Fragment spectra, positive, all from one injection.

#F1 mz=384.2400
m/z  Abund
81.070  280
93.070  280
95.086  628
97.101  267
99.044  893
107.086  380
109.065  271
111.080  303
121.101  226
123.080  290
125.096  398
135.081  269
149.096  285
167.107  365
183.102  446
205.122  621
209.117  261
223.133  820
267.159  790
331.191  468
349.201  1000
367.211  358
C20H34NO6+; most likely C20H30O6 as [M+NH4]+. No structure assigned. Confidence 0.95. RT = 3.9 min.
Peak formulas, by exact mass: 81.070 C6H9+; 93.070 C7H9+; 95.086 C7H11+; 97.101 C7H13+; 99.044 C5H7O2+; 107.086 C8H11+; 109.065 C7H9O+; 111.080 C7H11O+; 167.107 C10H15O2+; 183.102 C10H15O3+; 205.122 C13H17O2+; 209.117 C12H17O3+; 223.133 C13H19O3+; 267.159 C15H23O4+; 331.191 C20H27O4+ (loss of 2 H2O + NH3); 349.201 C20H29O5+ (loss of H2O + NH3); 367.211 C20H31O6+ (loss of NH3)

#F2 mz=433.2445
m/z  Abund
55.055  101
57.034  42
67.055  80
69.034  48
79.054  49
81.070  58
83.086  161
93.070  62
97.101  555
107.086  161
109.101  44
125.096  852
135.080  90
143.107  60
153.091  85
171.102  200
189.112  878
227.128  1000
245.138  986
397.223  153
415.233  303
Ion formula probably C21H37O9+. RT = 4.0 min.
Peak formulas, by exact mass: 55.055 C4H7+; 57.034 C3H5O+; 67.055 C5H7+; 69.034 C4H5O+; 79.054 C6H7+; 81.070 C6H9+; 83.086 C6H11+; 93.070 C7H9+; 97.101 C7H13+; 107.086 C8H11+; 109.101 C8H13+; 143.107 C8H15O2+; 153.091 C9H13O2+; 171.102 C9H15O3+; 189.112 C9H17O4+; 227.128 C12H19O4+; 245.138 C12H21O5+; 397.223 C21H33O7+ (loss of 2 H2O); 415.233 C21H35O8+ (loss of H2O)

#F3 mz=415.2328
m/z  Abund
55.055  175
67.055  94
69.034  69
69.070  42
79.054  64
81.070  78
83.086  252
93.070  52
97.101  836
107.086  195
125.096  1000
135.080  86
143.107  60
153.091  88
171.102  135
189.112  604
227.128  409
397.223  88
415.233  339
The ion is C21H35O8+. Confidence 0.94. RT = 4.0 min.
Peak formulas, by exact mass: 55.055 C4H7+; 67.055 C5H7+; 69.034 C4H5O+; 69.070 C5H9+; 79.054 C6H7+; 81.070 C6H9+; 83.086 C6H11+; 93.070 C7H9+; 97.101 C7H13+; 107.086 C8H11+; 143.107 C8H15O2+; 153.091 C9H13O2+; 171.102 C9H15O3+; 189.112 C9H17O4+; 227.128 C12H19O4+; 397.223 C21H33O7+ (loss of H2O); 415.233 precursor

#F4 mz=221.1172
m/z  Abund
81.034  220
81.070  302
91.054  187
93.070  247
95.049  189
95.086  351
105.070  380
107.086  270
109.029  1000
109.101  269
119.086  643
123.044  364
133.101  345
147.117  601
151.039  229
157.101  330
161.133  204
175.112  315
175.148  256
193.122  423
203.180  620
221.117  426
The ion is C13H17O3+. Confidence 1.00. RT = 3.9 min.
Peak formulas, by exact mass: 81.034 C5H5O+; 81.070 C6H9+; 91.054 C7H7+; 93.070 C7H9+; 95.049 C6H7O+; 95.086 C7H11+; 105.070 C8H9+; 107.086 C8H11+; 109.029 C6H5O2+; 109.101 C8H13+; 119.086 C9H11+; 123.044 C7H7O2+ (loss of C6H10O); 147.117 C11H15+ (loss of C2H2O3); 151.039 C8H7O3+ (loss of C5H10); 157.101 C12H13+ (loss of CH2O2 + H2O); 175.112 C12H15O+ (loss of CH2O2); 193.122 C12H17O2+ (loss of CO); 221.117 precursor
Structure candidates for C13H18O4 [M+H-H2O]+, most likely first: 0.37 8-(5-formylfuran-2-yl)octanoic acid, O=Cc1ccc(CCCCCCCC(=O)O)o1; 0.63 not listed

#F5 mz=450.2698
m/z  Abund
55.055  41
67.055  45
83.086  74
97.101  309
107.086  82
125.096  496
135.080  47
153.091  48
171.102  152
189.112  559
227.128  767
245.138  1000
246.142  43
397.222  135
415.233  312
Ion formula probably C21H40NO9+. RT = 4.0 min.
Peak formulas, by exact mass: 55.055 C4H7+; 67.055 C5H7+; 83.086 C6H11+; 97.101 C7H13+; 107.086 C8H11+; 153.091 C9H13O2+; 171.102 C9H15O3+; 189.112 C9H17O4+; 227.128 C12H19O4+; 245.138 C12H21O5+; 397.222 C21H33O7+ (loss of 2 H2O + NH3); 415.233 C21H35O8+ (loss of H2O + NH3)

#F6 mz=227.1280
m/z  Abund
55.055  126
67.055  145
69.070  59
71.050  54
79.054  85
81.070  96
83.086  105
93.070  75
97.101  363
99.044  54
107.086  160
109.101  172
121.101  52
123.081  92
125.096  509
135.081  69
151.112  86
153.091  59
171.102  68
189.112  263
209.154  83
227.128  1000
The ion is C12H19O4+. Confidence 1.00. RT = 3.9 min.
Peak formulas, by exact mass: 55.055 C4H7+; 67.055 C5H7+; 69.070 C5H9+; 71.050 C4H7O+; 79.054 C6H7+; 81.070 C6H9+; 83.086 C6H11+; 93.070 C7H9+; 97.101 C7H13+; 99.044 C5H7O2+; 107.086 C8H11+; 109.101 C8H13+; 151.112 C10H15O+ (loss of C2H4O3); 153.091 C9H13O2+ (loss of C3H6O2); 171.102 C9H15O3+ (loss of C3H4O); 189.112 C9H17O4+ (loss of C3H2); 227.128 precursor

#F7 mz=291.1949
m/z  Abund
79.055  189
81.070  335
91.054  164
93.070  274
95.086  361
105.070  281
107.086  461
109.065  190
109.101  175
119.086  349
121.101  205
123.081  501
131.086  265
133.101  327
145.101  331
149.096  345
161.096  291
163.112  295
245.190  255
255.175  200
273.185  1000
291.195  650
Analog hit: FA 18:2;O3 | [M+H-2H2O]+ | delta -2.0157 | -H2. 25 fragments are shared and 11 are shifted. That gives C18H27O3+. The link is tentative. RT = 3.9 min.
Peak formulas, by exact mass: 79.055 C6H7+; 81.070 C6H9+; 91.054 C7H7+; 93.070 C7H9+; 95.086 C7H11+; 105.070 C8H9+; 107.086 C8H11+; 109.065 C7H9O+; 109.101 C8H13+; 119.086 C9H11+; 131.086 C10H11+; 145.101 C11H13+; 161.096 C11H13O+; 163.112 C11H15O+; 245.190 C17H25O+ (loss of CH2O2); 255.175 C18H23O+ (loss of 2 H2O); 273.185 C18H25O2+ (loss of H2O); 291.195 precursor

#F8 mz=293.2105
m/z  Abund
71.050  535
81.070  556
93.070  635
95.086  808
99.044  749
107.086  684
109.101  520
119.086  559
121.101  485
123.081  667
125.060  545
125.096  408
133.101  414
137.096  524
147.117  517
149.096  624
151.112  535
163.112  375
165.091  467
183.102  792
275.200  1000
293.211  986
The ion is C18H29O3+. Confidence 1.00. RT = 3.8 min.
Peak formulas, by exact mass: 71.050 C4H7O+; 81.070 C6H9+; 93.070 C7H9+; 95.086 C7H11+; 99.044 C5H7O2+; 107.086 C8H11+; 109.101 C8H13+; 119.086 C9H11+; 125.060 C7H9O2+; 137.096 C9H13O+; 147.117 C11H15+; 151.112 C10H15O+; 163.112 C11H15O+; 165.091 C10H13O2+; 183.102 C10H15O3+; 275.200 C18H27O2+ (loss of H2O); 293.211 precursor

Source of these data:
Sample origin: Homo sapiens
Mass spectrometer: Q Exactive
Preparation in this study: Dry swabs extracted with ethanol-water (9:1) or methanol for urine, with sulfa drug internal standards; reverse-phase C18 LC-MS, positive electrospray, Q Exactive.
Run details: method: C18 positive ESI, Q Exactive; material: oral cavity; extract: ethanol-water (9:1); clinical group: healthy
Title: Amerindians UrbanizationGradient
Tags: feces, urine, skin, urban
MassIVE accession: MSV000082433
